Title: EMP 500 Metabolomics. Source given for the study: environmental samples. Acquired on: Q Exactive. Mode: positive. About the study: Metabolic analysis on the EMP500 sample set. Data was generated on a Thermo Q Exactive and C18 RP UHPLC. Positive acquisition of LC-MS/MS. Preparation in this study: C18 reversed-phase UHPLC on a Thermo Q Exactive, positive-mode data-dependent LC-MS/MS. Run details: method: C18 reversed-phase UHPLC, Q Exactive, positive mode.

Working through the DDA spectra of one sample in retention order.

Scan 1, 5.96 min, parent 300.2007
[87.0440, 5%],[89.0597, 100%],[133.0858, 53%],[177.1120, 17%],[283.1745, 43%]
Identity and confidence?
C12H26O7, seen as [M+NH4]+; assigned to Hexaethylene glycol, OCCOCCOCCOCCOCCOCCO. (p = 0.95).
Peaks:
- 87.0440 C4H7O2+
- 89.0597 C4H9O2+ from *CCOCCO
- 133.0858 C6H13O3+ from *CCOCCOCCO
- 283.1745 C12H27O7+ (loss of NH3)
Structure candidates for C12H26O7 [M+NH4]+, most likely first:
- Hexaethylene glycol, OCCOCCOCCOCCOCCOCCO, p=95%
- something else, p=5%

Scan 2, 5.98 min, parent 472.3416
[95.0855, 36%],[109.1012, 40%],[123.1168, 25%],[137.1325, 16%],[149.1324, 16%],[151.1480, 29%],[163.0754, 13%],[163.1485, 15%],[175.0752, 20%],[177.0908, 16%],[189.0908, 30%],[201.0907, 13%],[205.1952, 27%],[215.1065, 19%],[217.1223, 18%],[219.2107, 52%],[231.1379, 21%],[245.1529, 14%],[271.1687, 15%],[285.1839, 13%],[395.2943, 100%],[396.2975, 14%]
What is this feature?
Likely formula C29H42O4 ([M+NH4]+, ion C29H46NO4+). (p = 0.98).
Peaks:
- 95.0855 C7H11+
- 109.1012 C8H13+
- 123.1168 C9H15+
- 137.1325 C10H17+
- 149.1324 C11H17+
- 151.1480 C11H19+
- 163.0754 C10H11O2+
- 163.1485 C12H19+
- 175.0752 C11H11O2+
- 177.0908 C11H13O2+
- 189.0908 C12H13O2+
- 201.0907 C13H13O2+
- 205.1952 C15H25+
- 215.1065 C14H15O2+
- 217.1223 C14H17O2+
- 219.2107 C16H27+
- 231.1379 C15H19O2+
- 245.1529 C16H21O2+
- 271.1687 C18H23O2+
- 285.1839 C19H25O2+
- 395.2943 C27H39O2+ (loss of C2H7NO2)

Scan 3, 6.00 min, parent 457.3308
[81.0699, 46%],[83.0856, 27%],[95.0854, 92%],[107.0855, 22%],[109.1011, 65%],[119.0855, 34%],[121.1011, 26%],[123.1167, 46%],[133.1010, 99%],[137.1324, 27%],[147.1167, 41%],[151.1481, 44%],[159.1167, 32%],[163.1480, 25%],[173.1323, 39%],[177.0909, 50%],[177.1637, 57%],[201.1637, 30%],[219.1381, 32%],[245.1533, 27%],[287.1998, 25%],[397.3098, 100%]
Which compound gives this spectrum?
The ion is C29H45O4+. Class: Prenol lipids. (p = 1.00).
Peaks:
- 81.0699 C6H9+
- 83.0856 C6H11+
- 95.0854 C7H11+
- 107.0855 C8H11+
- 109.1011 C8H13+
- 119.0855 C9H11+
- 121.1011 C9H13+
- 123.1167 C9H15+
- 133.1010 C10H13+
- 137.1324 C10H17+
- 147.1167 C11H15+
- 151.1481 C11H19+
- 159.1167 C12H15+
- 163.1480 C12H19+
- 173.1323 C13H17+
- 177.0909 C11H13O2+
- 177.1637 C13H21+
- 201.1637 C15H21+
- 219.1381 C14H19O2+
- 245.1533 C16H21O2+
- 287.1998 C19H27O2+
- 397.3098 C27H41O2+ (loss of C2H4O2)

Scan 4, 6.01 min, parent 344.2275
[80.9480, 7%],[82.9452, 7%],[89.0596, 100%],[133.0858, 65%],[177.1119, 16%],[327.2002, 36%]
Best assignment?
C14H30O8, seen as [M+NH4]+; assigned to heptaethylene glycol, OCCOCCOCCOCCOCCOCCOCCO. (p = 0.96).
Peaks:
- 89.0596 C4H9O2+ from *CCOCCO
- 133.0858 C6H13O3+ from *CCOCCOCCO
- 177.1119 C8H17O4+ from *CCOCCOCCOCCO
- 327.2002 C14H31O8+ (loss of NH3)
Structure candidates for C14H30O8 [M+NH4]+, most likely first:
- heptaethylene glycol, OCCOCCOCCOCCOCCOCCOCCO, p=96%
- something else, p=4%

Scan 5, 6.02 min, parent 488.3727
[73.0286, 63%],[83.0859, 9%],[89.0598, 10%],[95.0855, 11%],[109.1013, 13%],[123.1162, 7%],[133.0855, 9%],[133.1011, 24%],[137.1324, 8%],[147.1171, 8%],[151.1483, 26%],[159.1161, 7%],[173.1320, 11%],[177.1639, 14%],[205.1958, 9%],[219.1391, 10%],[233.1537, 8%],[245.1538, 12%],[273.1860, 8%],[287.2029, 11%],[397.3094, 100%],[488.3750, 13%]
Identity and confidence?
The ion is C30H50NO4+. (p = 1.00).
Peaks:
- 73.0286 C3H5O2+
- 83.0859 C6H11+
- 95.0855 C7H11+
- 109.1013 C8H13+
- 123.1162 C9H15+
- 133.1011 C10H13+
- 137.1324 C10H17+
- 147.1171 C11H15+
- 151.1483 C11H19+
- 159.1161 C12H15+
- 173.1320 C13H17+
- 177.1639 C13H21+
- 205.1958 C15H25+
- 233.1537 C15H21O2+
- 245.1538 C16H21O2+
- 273.1860 C18H25O2+
- 397.3094 C27H41O2+ (loss of C3H9NO2)
- 488.3750 C30H50NO4+ precursor

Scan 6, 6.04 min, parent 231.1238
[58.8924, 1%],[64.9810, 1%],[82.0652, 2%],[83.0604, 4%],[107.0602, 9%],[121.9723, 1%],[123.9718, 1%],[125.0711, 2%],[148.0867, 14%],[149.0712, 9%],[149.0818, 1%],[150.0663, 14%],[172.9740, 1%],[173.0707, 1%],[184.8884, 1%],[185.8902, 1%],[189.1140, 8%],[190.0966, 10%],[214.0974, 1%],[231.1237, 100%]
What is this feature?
The ion is C12H15N4O+. (p = 1.00).
Peaks:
- 82.0652 C5H8N+
- 83.0604 C4H7N2+
- 107.0602 C6H7N2+
- 125.0711 C6H9N2O+
- 148.0867 C8H10N3+ (loss of C4H5NO)
- 149.0712 C8H9N2O+ (loss of C4H6N2)
- 149.0818 C7H9N4+ (loss of C5H6O)
- 150.0663 C7H8N3O+ (loss of C5H7N)
- 173.0707 C10H9N2O+ (loss of C2H6N2)
- 189.1140 C10H13N4+ (loss of C2H2O)
- 190.0966 C10H12N3O+ (loss of C2H3N)
- 214.0974 C12H12N3O+ (loss of NH3)
- 231.1237 C12H15N4O+ precursor

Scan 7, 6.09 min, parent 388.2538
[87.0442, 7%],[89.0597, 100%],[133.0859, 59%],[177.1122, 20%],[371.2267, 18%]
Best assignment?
C16H34O9, seen as [M+NH4]+; assigned to Octaethylene glycol, OCCOCCOCCOCCOCCOCCOCCOCCO. Class: Organooxygen compounds. (p = 0.90).
Peaks:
- 87.0442 C4H7O2+
- 89.0597 C4H9O2+ from *CCOCCO
- 133.0859 C6H13O3+ from *CCOCCOCCO
- 177.1122 C8H17O4+ from *CCOCCOCCOCCO
- 371.2267 C16H35O9+ (loss of NH3)
Structure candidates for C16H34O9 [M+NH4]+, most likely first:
- Octaethylene glycol, OCCOCCOCCOCCOCCOCCOCCOCCO, p=90%
- something else, p=10%

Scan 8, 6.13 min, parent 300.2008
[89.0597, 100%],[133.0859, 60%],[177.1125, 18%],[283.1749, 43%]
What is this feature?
C12H26O7, seen as [M+NH4]+; assigned to Hexaethylene glycol, OCCOCCOCCOCCOCCOCCO. Class: Organooxygen compounds. (p = 0.94).
Peaks:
- 89.0597 C4H9O2+ from *CCOCCO
- 133.0859 C6H13O3+ from *CCOCCOCCO
- 283.1749 C12H27O7+ (loss of NH3)
Structure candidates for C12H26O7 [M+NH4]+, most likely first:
- Hexaethylene glycol, OCCOCCOCCOCCOCCOCCO, p=94%
- something else, p=6%

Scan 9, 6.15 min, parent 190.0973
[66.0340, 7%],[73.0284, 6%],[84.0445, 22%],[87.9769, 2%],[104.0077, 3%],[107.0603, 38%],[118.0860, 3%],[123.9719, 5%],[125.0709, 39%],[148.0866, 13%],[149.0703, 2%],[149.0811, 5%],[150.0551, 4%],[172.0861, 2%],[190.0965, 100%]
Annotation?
Likely formula C10H11N3O ([M+H]+, ion C10H12N3O+). (p = 0.90).
Peaks:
- 66.0340 C4H4N+
- 84.0445 C4H6NO+
- 107.0603 C6H7N2+ (loss of C4H5NO)
- 125.0709 C6H9N2O+ (loss of C4H3N)
- 148.0866 C8H10N3+ (loss of C2H2O)
- 149.0703 C8H9N2O+ (loss of C2H3N)
- 172.0861 C10H10N3+ (loss of H2O)
- 190.0965 C10H12N3O+ precursor
Structure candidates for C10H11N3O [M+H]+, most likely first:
- Cc1cc(C)n2c(=O)cc(C)nc2n1 (in silico), p=20%
- something else, p=80%

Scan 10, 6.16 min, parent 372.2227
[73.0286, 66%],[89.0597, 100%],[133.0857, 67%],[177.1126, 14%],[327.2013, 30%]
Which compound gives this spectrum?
Likely formula C15H30O9 ([M+NH4]+, ion C15H34NO9+). (p = 0.99).
Peaks:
- 73.0286 C3H5O2+
- 89.0597 C4H9O2+
- 133.0857 C6H13O3+
- 177.1126 C8H17O4+
- 327.2013 C14H31O8+ (loss of CH3NO)
Structure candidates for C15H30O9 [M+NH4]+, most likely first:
- O=COCCOCCOCCOCCOCCOCCOCCO (in silico), p=22%
- O=C(O)CCOCCOCCOCCOCCOCCOCCO, p=5%
- something else, p=73%

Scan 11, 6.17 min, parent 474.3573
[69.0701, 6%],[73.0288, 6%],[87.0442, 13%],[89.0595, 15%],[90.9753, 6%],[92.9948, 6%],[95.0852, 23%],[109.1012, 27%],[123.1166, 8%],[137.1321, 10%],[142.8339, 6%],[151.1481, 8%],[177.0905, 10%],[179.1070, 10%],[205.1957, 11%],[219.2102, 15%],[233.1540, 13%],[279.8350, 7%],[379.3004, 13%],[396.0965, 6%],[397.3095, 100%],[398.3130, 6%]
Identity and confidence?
Likely formula C29H44O4 ([M+NH4]+, ion C29H48NO4+). (p = 0.91).
Peaks:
- 69.0701 C5H9+
- 73.0288 C3H5O2+
- 87.0442 C4H7O2+
- 95.0852 C7H11+
- 109.1012 C8H13+
- 123.1166 C9H15+
- 137.1321 C10H17+
- 151.1481 C11H19+
- 177.0905 C11H13O2+
- 179.1070 C11H15O2+
- 205.1957 C15H25+
- 219.2102 C16H27+
- 233.1540 C15H21O2+
- 379.3004 C27H39O+ (loss of C2H9NO3)
- 397.3095 C27H41O2+ (loss of C2H7NO2)
Structure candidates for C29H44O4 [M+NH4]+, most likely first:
- CCC1(C)CCCC2(C)C1CCC1(C)C2CC(OC(C)=O)C2(C)C3=C(CCC12)C(C)OC3=O, p=24%
- something else, p=76%

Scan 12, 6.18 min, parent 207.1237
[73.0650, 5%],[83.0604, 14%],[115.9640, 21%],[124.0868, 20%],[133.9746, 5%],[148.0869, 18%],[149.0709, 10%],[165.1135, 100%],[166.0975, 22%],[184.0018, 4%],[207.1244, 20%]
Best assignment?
The ion is C10H15N4O+. (p = 0.95).
Peaks:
- 73.0650 C4H9O+
- 83.0604 C4H7N2+
- 124.0868 C6H10N3+ (loss of C4H5NO)
- 148.0869 C8H10N3+ (loss of C2H5NO)
- 149.0709 C8H9N2O+ (loss of C2H6N2)
- 165.1135 C8H13N4+ (loss of C2H2O)
- 166.0975 C8H12N3O+ (loss of C2H3N)
- 207.1244 C10H15N4O+ precursor

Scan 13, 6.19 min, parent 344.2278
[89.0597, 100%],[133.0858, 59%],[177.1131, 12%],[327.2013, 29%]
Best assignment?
C14H30O8, seen as [M+NH4]+; assigned to heptaethylene glycol, OCCOCCOCCOCCOCCOCCOCCO. (p = 0.96).
Peaks:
- 89.0597 C4H9O2+ from *CCOCCO
- 133.0858 C6H13O3+ from *CCOCCOCCO
- 177.1131 C8H17O4+ from *CCOCCOCCOCCO
- 327.2013 C14H31O8+ (loss of NH3)
Structure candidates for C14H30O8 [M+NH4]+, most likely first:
- heptaethylene glycol, OCCOCCOCCOCCOCCOCCOCCO, p=96%
- something else, p=4%

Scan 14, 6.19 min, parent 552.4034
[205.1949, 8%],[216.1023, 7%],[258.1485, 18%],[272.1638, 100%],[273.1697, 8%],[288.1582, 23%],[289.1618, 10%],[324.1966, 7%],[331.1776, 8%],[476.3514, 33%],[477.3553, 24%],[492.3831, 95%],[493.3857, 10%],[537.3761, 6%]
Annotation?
No confident match or formula.

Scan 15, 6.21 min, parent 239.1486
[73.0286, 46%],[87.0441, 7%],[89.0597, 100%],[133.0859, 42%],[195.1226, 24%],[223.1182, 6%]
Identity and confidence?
The ion is C10H23O6+. (p = 1.00).
Peaks:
- 73.0286 C3H5O2+
- 87.0441 C4H7O2+
- 89.0597 C4H9O2+
- 133.0859 C6H13O3+
- 195.1226 C8H19O5+ (loss of C2H4O)
- 223.1182 C9H19O6+ (loss of CH4)

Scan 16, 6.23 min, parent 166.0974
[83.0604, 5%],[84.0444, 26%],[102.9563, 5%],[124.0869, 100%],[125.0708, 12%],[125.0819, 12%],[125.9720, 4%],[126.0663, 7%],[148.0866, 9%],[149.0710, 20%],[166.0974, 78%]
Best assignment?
The ion is C8H12N3O+. (p = 1.00).
Peaks:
- 83.0604 C4H7N2+ (loss of C4H5NO)
- 84.0444 C4H6NO+ (loss of C4H6N2)
- 124.0869 C6H10N3+ (loss of C2H2O)
- 125.0708 C6H9N2O+ (loss of C2H3N)
- 126.0663 C5H8N3O+ (loss of C3H4)
- 148.0866 C8H10N3+ (loss of H2O)
- 149.0710 C8H9N2O+ (loss of NH3)
- 166.0974 C8H12N3O+ precursor

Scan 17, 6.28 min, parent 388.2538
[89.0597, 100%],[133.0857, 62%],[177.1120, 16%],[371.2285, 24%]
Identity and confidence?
C16H34O9, seen as [M+NH4]+; assigned to Octaethylene glycol, OCCOCCOCCOCCOCCOCCOCCOCCO. (p = 0.91).
Peaks:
- 89.0597 C4H9O2+ from *CCOCCO
- 133.0857 C6H13O3+ from *CCOCCOCCO
- 177.1120 C8H17O4+ from *CCOCCOCCOCCO
- 371.2285 C16H35O9+ (loss of NH3)
Structure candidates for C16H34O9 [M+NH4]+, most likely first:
- Octaethylene glycol, OCCOCCOCCOCCOCCOCCOCCOCCO, p=91%
- something else, p=9%

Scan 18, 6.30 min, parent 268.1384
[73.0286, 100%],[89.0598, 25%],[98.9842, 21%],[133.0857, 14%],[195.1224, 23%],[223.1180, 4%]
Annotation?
Likely formula C10H18O7 ([M+NH4]+, ion C10H22NO7+). (p = 0.97).
Peaks:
- 73.0286 C3H5O2+
- 89.0598 C4H9O2+
- 133.0857 C6H13O3+
- 195.1224 C8H19O5+ (loss of C2H3NO2)
- 223.1180 C9H19O6+ (loss of CH3NO)
Structure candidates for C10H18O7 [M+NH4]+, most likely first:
- 2-[2-[2-(2-formyloxyethoxy)ethoxy]ethoxy]ethyl formate, O=COCCOCCOCCOCCOC=O, p=44%
- O=CC(=O)OCCOCCOCCOCCO (in silico), p=6%
- something else, p=50%

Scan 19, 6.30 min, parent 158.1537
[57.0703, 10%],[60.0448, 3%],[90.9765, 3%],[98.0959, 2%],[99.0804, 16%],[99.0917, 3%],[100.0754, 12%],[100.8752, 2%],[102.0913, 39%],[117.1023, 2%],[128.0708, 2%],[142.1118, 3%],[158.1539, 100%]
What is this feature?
Likely formula C9H19NO ([M+H]+, ion C9H20NO+). (p = 0.92).
Peaks:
- 57.0703 C4H9+
- 60.0448 C2H6NO+ (loss of C7H14)
- 98.0959 C6H12N+ (loss of C3H8O)
- 99.0804 C6H11O+ (loss of C3H9N)
- 100.0754 C5H10NO+ (loss of C4H10)
- 102.0913 C5H12NO+ (loss of C4H8)
- 158.1539 C9H20NO+ precursor
Structure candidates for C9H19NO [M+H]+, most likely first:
- N,N-dibutylformamide, CCCCN(C=O)CCCC, p=8%
- N-heptylacetamide, CCCCCCCNC(C)=O, p=5%
- 3-methyl-N-propylpentanamide, CCCNC(=O)CC(C)CC, p=5%
- something else, p=82%

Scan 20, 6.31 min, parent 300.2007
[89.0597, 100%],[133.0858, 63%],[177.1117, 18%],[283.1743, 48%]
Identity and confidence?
C12H26O7, seen as [M+NH4]+; assigned to Hexaethylene glycol, OCCOCCOCCOCCOCCOCCO. (p = 0.95).
Peaks:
- 89.0597 C4H9O2+ from *CCOCCO
- 133.0858 C6H13O3+ from *CCOCCOCCO
- 283.1743 C12H27O7+ (loss of NH3)
Structure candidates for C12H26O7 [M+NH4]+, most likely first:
- Hexaethylene glycol, OCCOCCOCCOCCOCCOCCO, p=95%
- something else, p=5%

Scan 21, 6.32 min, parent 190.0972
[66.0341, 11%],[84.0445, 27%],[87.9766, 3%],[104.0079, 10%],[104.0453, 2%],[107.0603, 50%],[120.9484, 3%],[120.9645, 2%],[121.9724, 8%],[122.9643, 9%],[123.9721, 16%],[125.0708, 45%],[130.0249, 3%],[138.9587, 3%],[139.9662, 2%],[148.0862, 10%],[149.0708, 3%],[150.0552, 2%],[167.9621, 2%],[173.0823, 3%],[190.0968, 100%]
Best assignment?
Likely formula C10H11N3O ([M+H]+, ion C10H12N3O+). (p = 0.91).
Peaks:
- 66.0341 C4H4N+
- 84.0445 C4H6NO+
- 107.0603 C6H7N2+ (loss of C4H5NO)
- 125.0708 C6H9N2O+ (loss of C4H3N)
- 148.0862 C8H10N3+ (loss of C2H2O)
- 149.0708 C8H9N2O+ (loss of C2H3N)
- 190.0968 C10H12N3O+ precursor
Structure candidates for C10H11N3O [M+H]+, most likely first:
- Cc1cc(C)n2c(=O)cc(C)nc2n1 (in silico), p=20%
- something else, p=80%

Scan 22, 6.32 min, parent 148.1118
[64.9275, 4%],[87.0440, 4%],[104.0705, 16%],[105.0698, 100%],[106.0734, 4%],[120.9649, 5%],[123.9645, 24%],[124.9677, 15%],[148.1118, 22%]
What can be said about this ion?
The ion is C10H14N+. (p = 0.99).
Peaks:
- 105.0698 C8H9+ (loss of C2H5N)
- 148.1118 C10H14N+ precursor

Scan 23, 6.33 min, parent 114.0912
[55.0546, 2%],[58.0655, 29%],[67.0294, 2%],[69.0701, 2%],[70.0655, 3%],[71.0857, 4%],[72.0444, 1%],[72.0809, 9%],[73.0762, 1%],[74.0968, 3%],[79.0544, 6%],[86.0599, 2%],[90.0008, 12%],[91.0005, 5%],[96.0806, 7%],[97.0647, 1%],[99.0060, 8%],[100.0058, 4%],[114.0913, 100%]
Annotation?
The ion is C6H12NO+. (p = 0.99).
Peaks:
- 55.0546 C4H7+ (loss of C2H5NO)
- 58.0655 C3H8N+ (loss of C3H4O)
- 69.0701 C5H9+ (loss of CH3NO)
- 70.0655 C4H8N+ (loss of C2H4O)
- 71.0857 C5H11+ (loss of HNCO)
- 72.0444 C3H6NO+ (loss of C3H6)
- 72.0809 C4H10N+ (loss of C2H2O)
- 79.0544 C6H7+ (loss of H2O + NH3)
- 86.0599 C4H8NO+ (loss of C2H4)
- 96.0806 C6H10N+ (loss of H2O)
- 97.0647 C6H9O+ (loss of NH3)
- 114.0913 C6H12NO+ precursor

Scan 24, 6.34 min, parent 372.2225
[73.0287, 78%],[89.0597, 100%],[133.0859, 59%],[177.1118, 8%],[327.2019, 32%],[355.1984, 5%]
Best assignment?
Likely formula C15H30O9 ([M+NH4]+, ion C15H34NO9+). (p = 0.99).
Peaks:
- 73.0287 C3H5O2+
- 89.0597 C4H9O2+
- 133.0859 C6H13O3+
- 177.1118 C8H17O4+
- 327.2019 C14H31O8+ (loss of CH3NO)
Structure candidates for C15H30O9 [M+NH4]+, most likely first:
- O=COCCOCCOCCOCCOCCOCCOCCO (in silico), p=22%
- O=C(O)CCOCCOCCOCCOCCOCCOCCO, p=5%
- something else, p=73%

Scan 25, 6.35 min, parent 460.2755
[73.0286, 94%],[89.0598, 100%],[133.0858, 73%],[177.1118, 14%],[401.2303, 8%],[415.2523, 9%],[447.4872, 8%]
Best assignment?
Likely formula C19H38O11 ([M+NH4]+, ion C19H42NO11+). (p = 0.96).
Peaks:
- 73.0286 C3H5O2+
- 89.0598 C4H9O2+
- 133.0858 C6H13O3+
- 177.1118 C8H17O4+
- 415.2523 C18H39O10+ (loss of CH3NO)
Structure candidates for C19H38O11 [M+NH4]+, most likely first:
- O=COCCOCCOCCOCCOCCOCCOCCOCCOCCO (in silico), p=21%
- something else, p=79%
